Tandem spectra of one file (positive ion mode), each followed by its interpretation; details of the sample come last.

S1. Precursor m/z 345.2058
strong (>30%): 203.107 [C13H15O2+ (C8H14O2 lost)] 253.160 [C18H21O+ (C3H8O3 lost)] 271.169 [C18H23O2+ (C3H6O2 lost)] 285.186 [C19H25O2+ (C2H4O2 lost)] 295.170 [C20H23O2+ (CH6O2 lost)] 313.180 [C20H25O3+ (CH4O lost)]
medium (5-30%): 107.086 [C8H11+] 109.102 [C8H13+] 121.101 [C9H13+] 123.117 [C9H15+] 133.101 [C10H13+] 149.096 [C10H13O+ (C11H16O3 lost)] 161.096 [C11H13O+ (C10H16O3 lost)] 188.083 [C12H12O2+•] 189.091 [C12H13O2+ (C9H16O2 lost)] 215.107 [C14H15O2+ (C7H14O2 lost)] 251.143 [C18H19O+ (C3H10O3 lost)] 313.216
-> Ion formula C21H29O4+; adduct and structure open. Retention time: 10.8 min.

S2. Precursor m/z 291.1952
strong (>30%): 85.065 [C5H9O+] 95.086 [C7H11+ (C11H16O3 lost)] 255.211 273.220 291.197 [precursor]
medium (5-30%): 107.086 [C8H11+ (C10H16O3 lost)] 109.102 [C8H13+ (C10H14O3 lost)] 113.060 [C6H9O2+ (C12H18O lost)] 121.102 [C9H13+ (C9H14O3 lost)] 133.102 [C10H13+ (C8H14O3 lost)] 147.117 [C11H15+ (C7H12O3 lost)] 149.096 [C10H13O+ (C8H14O2 lost)] 157.101 [C12H13+ (C6H14O3 lost)] 171.117 [C13H15+ (C5H12O3 lost)] 199.148 [C15H19+ (C3H8O3 lost)] 255.174 [C18H23O+ (2 H2O lost)] 273.189 276.151
-> Ion formula C18H27O3+; adduct and structure open. Retention time: 10.7 min.

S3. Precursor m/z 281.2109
strong (>30%): 81.071 [C6H9+] 91.055 [C7H7+ (C10H22O3 lost)] 93.070 [C7H9+ (C10H20O3 lost)] 95.086 [C7H11+ (C10H18O3 lost)] 105.070 [C8H9+ (C9H20O3 lost)] 107.086 [C8H11+ (C9H18O3 lost)] 109.102 [C8H13+ (C9H16O3 lost)] 119.086 [C9H11+ (C8H18O3 lost)] 121.102 [C9H13+ (C8H16O3 lost)] 133.101 [C10H13+ (C7H16O3 lost)] 147.080 [C10H11O+ (C7H18O2 lost)] 147.117 [C11H15+ (C6H14O3 lost)] 161.096 189.164 [C14H21+ (C3H8O3 lost)] 221.134 231.174 [C16H23O+ (CH6O2 lost)] 249.128 249.185 [C16H25O2+ (CH4O lost)]
-> Ion formula C17H29O3+; adduct and structure open. Retention time: 10.7 min.

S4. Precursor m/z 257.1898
strong (>30%): 131.086 [C10H11+ (C8H14O lost)] 133.101 [C10H13+ (C8H12O lost)] 135.117 [C10H15+ (C8H10O lost)] 145.101 [C11H13+ (C7H12O lost)] 173.132 [C13H17+ (C5H8O lost)] 257.190 [precursor]
medium (5-30%): 95.086 [C7H11+ (C11H14O lost)] 105.070 [C8H9+ (C10H16O lost)] 107.086 [C8H11+ (C10H14O lost)] 119.086 [C9H11+ (C9H14O lost)] 123.081 [C8H11O+ (C10H14 lost)] 125.096 [C8H13O+ (C10H12 lost)] 159.117 [C12H15+ (C6H10O lost)] 161.132 [C12H17+ (C6H8O lost)] 171.117 [C13H15+ (C5H10O lost)] 187.148 [C14H19+ (C4H6O lost)] 201.127 [C14H17O+ (C4H8 lost)] 215.179 [C16H23+ (C2H2O lost)]
-> Ion formula C18H25O+; adduct and structure open. Retention time: 10.7 min.

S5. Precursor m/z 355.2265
strong (>30%): 183.117 [C14H15+ (C9H16O3 lost)] 225.127 [C16H17O+ (C7H14O2 lost)] 239.143 [C17H19O+ (C6H12O2 lost)] 281.190 [C20H25O+ (C3H6O2 lost)]
medium (5-30%): 81.070 [C6H9+] 115.076 [C6H11O2+] 119.086 [C9H11+] 197.133 [C15H17+ (C8H14O3 lost)] 207.117 [C16H15+ (C7H16O3 lost)] 221.132 [C17H17+ (C6H14O3 lost)] 263.179 277.195 323.200 355.226 [precursor]
weak (<5%): 79.055 [C6H7+] 133.101 [C10H13+] 223.148 [C17H19+ (C6H12O3 lost)] 305.189
-> Ion formula C23H31O3+; adduct and structure open. Retention time: 10.7 min.

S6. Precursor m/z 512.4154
strong (>30%): 89.060 [C4H9O2+] 133.086 [C6H13O3+]
medium (5-30%): 85.102 [C6H13+] 117.091 [C6H13O2+] 177.112 [C8H17O4+] 257.247 [C16H33O2+] 327.201 [C14H31O8+ (C12H27N lost)] 495.389 [C26H55O8+ (NH3 lost)]
weak (<5%): 83.086 [C6H11+] 87.045 [C4H7O2+] 97.102 [C7H13+] 99.117 [C7H15+] 111.117 [C8H15+] 213.221 [C14H29O+] 221.138 [C10H21O5+] 239.148 [C10H23O6+] 283.175 [C12H27O7+] 301.273
-> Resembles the [M+NH4]+ spectrum of Polidocanol (CCCCCCCCCCCCOCCOCCOCCOCCOCCOCCOCCOCCOCCO, m/z 600.4681); the precursor differs by -C4H8O2. Formula C26H54O8, [M+NH4]+. The scaffold is a hypothesis. Retention time: 10.8 min.

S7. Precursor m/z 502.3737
strong (>30%): 89.060 121.065 [C8H9O+] 133.086 165.091 [C10H13O2+] 359.206 [C18H31O7+ (C9H21N lost)]
medium (5-30%): 85.102 [C6H13+] 91.055 [C7H7+] 93.070 [C7H9+] 95.086 [C7H11+] 135.081 [C9H11O+] 147.081 [C10H11O+] 149.096 [C10H13O+] 163.112 [C11H15O+] 177.112 209.117 [C12H17O3+] 247.206 [C17H27O+] 291.232 485.349 [C27H49O7+ (NH3 lost)]
-> Ion formula C27H52NO7+; adduct and structure open. Class: Benzene and substituted derivatives. Retention time: 10.7 min.

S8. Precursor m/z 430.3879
strong (>30%): 311.294 [C20H39O2+ (C5H13NO2 lost)]
medium (5-30%): 412.256 430.389 [precursor]
weak (<5%): 81.070 95.086 107.086 109.102 121.065 121.102 133.101 213.162 214.166 270.157 334.225 362.219 380.230 394.249 398.239
-> Ion formula C25H52NO4+; adduct and structure open. Retention time: 10.9 min.

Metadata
Source given for the study: environmental samples
Mass spectrometer: Q Exactive
Preparation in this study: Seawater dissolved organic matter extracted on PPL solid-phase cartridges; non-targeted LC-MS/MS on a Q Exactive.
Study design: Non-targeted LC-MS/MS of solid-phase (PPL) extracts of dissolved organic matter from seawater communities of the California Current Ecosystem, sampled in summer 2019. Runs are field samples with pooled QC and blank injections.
Extract: PPL solid-phase extraction
Material: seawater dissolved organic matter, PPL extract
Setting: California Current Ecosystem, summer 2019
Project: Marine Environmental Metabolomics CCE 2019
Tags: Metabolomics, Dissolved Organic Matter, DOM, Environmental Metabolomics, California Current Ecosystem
